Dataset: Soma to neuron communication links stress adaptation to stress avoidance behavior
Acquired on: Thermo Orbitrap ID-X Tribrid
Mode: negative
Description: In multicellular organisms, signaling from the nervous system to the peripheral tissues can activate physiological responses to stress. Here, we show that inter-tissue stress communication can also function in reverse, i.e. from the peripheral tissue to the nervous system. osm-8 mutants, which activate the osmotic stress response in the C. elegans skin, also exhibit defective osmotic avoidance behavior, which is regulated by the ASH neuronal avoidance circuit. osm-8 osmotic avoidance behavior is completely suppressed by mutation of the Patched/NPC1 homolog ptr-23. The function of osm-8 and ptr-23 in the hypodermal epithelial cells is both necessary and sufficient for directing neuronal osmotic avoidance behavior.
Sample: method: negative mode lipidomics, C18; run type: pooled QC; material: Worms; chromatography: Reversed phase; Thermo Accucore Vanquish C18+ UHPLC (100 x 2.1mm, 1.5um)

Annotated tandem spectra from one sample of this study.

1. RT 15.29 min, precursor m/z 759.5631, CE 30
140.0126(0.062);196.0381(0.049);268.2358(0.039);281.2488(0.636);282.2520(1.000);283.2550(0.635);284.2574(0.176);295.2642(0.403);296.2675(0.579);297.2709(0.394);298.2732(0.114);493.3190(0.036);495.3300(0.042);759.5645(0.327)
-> Not annotated.

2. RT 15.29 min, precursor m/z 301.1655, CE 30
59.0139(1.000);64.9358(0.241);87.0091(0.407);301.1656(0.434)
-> Composition C15H25O6-; not identified further.
Peak formulas, by exact mass: 301.1656 = precursor; 87.0091 = C3H3O3-; 59.0139 = C2H3O2-

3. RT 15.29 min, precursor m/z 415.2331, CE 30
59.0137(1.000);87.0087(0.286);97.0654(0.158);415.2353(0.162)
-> Composition C21H35O8-; not identified further.
Peak formulas, by exact mass: 415.2353 = precursor; 97.0654 = C6H9O-; 87.0087 = C3H3O3-; 59.0137 = C2H3O2-

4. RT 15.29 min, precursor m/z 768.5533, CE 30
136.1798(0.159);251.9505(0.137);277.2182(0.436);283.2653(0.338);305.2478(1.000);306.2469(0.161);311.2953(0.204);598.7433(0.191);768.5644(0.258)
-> Lipid PE 38:3 (C43H80NO8P, [M-H]-); chains and positions are not fixed.
Peak formulas, by exact mass: 311.2953 = C20H39O2-; 305.2478 = C20H33O2-; 283.2653 = C18H35O2-; 277.2182 = C18H29O2-

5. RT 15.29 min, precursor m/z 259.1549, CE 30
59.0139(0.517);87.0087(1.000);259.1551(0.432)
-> Composition C13H23O5-; not identified further.
Peak formulas, by exact mass: 259.1551 = precursor; 87.0087 = C3H3O3-; 59.0139 = C2H3O2-

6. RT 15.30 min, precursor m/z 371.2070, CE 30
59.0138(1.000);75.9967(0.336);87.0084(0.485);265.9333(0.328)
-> Composition C19H31O7-; not identified further.
Peak formulas, by exact mass: 87.0084 = C3H3O3-; 59.0138 = C2H3O2-

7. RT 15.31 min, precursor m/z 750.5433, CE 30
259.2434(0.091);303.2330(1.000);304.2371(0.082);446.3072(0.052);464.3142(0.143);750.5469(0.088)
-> C43H77NO7P-; most likely C43H78NO7P as [M-H]-. No structure assigned. Likely class: Glycerophospholipids.
Peak formulas, by exact mass: 750.5469 = precursor; 464.3142 = C23H47NO6P-; 303.2330 = C20H31O2-; 259.2434 = C19H31-

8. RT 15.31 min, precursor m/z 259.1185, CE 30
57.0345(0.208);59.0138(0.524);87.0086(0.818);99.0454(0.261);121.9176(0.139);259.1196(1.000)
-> Composition C12H19O6-; not identified further.
Peak formulas, by exact mass: 259.1196 = precursor; 99.0454 = C5H7O2-; 87.0086 = C3H3O3-; 59.0138 = C2H3O2-; 57.0345 = C3H5O-

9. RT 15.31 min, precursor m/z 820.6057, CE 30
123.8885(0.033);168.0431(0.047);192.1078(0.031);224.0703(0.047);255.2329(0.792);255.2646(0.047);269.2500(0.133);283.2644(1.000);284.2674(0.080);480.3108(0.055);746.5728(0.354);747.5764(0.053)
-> [M+CH3COO]- of PC 16:0_18:0, C42H84NO8P (rule-based lipid annotation).
Peak formulas, by exact mass: 746.5728 = C41H81NO8P-; 480.3108 = C23H47NO7P-; 283.2644 = C18H35O2-; 255.2329 = C16H31O2-; 224.0703 = C7H15NO5P-; 168.0431 = C4H11NO4P-

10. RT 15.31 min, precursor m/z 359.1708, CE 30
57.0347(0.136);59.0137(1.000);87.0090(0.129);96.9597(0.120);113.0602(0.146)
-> Composition C17H27O8-; not identified further.
Peak formulas, by exact mass: 113.0602 = C6H9O2-; 87.0090 = C3H3O3-; 59.0137 = C2H3O2-; 57.0347 = C3H5O-

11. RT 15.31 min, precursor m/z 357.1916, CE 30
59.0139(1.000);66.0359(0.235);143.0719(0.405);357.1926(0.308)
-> Composition C18H29O7-; not identified further.
Peak formulas, by exact mass: 357.1926 = precursor; 143.0719 = C7H11O3-; 59.0139 = C2H3O2-

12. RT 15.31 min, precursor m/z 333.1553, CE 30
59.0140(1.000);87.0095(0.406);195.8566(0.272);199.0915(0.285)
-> Composition C15H25O8-; not identified further.
Peak formulas, by exact mass: 87.0095 = C3H3O3-; 59.0140 = C2H3O2-

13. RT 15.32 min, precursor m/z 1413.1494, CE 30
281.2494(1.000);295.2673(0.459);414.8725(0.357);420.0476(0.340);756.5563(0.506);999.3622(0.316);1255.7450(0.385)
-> Not annotated.

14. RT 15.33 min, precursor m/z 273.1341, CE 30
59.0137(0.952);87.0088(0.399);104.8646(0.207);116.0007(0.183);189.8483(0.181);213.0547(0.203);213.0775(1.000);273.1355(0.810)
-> Composition C13H21O6-; not identified further.
Peak formulas, by exact mass: 273.1355 = precursor; 213.0775 = C10H13O5-; 87.0088 = C3H3O3-; 59.0137 = C2H3O2-

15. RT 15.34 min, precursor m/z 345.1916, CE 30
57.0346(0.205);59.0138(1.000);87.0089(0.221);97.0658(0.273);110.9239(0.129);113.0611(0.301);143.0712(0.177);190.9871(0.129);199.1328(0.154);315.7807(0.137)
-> Composition C17H29O7-; not identified further.
Peak formulas, by exact mass: 143.0712 = C7H11O3-; 113.0611 = C6H9O2-; 97.0658 = C6H9O-; 87.0089 = C3H3O3-; 59.0138 = C2H3O2-; 57.0346 = C3H5O-

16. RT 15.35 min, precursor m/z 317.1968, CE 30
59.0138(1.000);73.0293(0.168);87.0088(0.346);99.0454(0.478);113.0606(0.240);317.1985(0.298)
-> Composition C16H29O6-; not identified further.
Peak formulas, by exact mass: 317.1985 = precursor; 113.0606 = C6H9O2-; 99.0454 = C5H7O2-; 87.0088 = C3H3O3-; 73.0293 = C3H5O2-; 59.0138 = C2H3O2-

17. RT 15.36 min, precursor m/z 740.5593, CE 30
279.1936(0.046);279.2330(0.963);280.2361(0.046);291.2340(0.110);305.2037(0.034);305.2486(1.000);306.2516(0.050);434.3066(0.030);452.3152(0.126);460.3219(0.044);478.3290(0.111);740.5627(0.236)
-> C42H79NO7P-; most likely C42H80NO7P as [M-H]-. No structure assigned.
Peak formulas, by exact mass: 740.5627 = precursor; 478.3290 = C24H49NO6P-; 452.3152 = C22H47NO6P-; 305.2486 = C20H33O2-; 279.2330 = C18H31O2-

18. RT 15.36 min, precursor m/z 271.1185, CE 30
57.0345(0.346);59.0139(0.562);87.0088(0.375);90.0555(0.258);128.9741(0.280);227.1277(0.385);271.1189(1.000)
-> Composition C13H19O6-; not identified further.
Peak formulas, by exact mass: 271.1189 = precursor; 87.0088 = C3H3O3-; 59.0139 = C2H3O2-; 57.0345 = C3H5O-
